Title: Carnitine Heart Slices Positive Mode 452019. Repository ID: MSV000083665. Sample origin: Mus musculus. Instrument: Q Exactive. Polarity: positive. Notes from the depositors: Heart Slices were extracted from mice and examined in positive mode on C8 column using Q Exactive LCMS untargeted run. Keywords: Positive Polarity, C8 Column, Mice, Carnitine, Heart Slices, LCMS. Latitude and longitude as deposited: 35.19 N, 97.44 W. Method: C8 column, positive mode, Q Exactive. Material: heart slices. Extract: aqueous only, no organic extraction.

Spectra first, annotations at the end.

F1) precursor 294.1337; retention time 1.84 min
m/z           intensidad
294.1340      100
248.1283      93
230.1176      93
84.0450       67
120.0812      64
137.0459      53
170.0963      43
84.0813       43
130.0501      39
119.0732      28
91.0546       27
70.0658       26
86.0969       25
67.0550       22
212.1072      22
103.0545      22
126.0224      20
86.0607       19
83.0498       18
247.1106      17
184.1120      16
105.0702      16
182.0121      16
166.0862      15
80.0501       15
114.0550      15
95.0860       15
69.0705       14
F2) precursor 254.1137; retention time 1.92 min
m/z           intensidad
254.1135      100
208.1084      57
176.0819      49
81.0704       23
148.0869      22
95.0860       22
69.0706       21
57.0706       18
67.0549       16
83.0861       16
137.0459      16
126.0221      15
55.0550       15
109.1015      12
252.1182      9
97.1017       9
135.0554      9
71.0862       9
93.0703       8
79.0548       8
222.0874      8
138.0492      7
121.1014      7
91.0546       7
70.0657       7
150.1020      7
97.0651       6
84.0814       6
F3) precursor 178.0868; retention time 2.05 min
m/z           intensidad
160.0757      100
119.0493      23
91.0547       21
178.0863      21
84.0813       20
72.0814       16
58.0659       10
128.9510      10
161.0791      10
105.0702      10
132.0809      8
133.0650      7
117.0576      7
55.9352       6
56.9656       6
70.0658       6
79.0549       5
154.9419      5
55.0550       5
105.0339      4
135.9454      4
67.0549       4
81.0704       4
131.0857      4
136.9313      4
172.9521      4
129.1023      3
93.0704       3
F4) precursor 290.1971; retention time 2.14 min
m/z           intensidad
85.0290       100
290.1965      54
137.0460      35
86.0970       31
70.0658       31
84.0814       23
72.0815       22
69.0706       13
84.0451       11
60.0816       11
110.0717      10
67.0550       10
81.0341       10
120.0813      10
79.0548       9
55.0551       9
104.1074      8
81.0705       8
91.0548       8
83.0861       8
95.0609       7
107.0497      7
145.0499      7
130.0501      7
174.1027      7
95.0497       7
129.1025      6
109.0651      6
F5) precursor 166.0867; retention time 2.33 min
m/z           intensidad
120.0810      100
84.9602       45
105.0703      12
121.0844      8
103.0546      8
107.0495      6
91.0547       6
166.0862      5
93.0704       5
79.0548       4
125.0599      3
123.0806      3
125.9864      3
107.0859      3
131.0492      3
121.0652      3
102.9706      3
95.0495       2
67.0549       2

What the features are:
F1 (294.1337): Ion formula probably C15H20NO5+.
Chance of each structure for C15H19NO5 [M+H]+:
  6-[(1-carboxy-2-phenylethyl)amino]-6-oxohexanoic acid, O=C(O)CCCCC(=O)NC(Cc1ccccc1)C(=O)O (in silico) 0.13
  not listed 0.87
F2 (254.1137): Assigned ions: 208.1084 C10H14N3O2+, 176.0819 C9H10N3O+, 148.0869 C8H10N3+, 81.0704 C6H9+. Ion C11H16N3O4+; neutral C11H15N3O4, RDBE 6; structure open.
F3 (178.0868): C10H12NO2+; most likely C10H11NO2 as [M+H]+. No structure assigned.
F4 (290.1971): Fragments are those of a acylcarnitine. Mass fits CAR 7:0;O, C14H27NO5, as [M+H]+.
F5 (166.0867): Composition C9H12NO2+; not identified further.
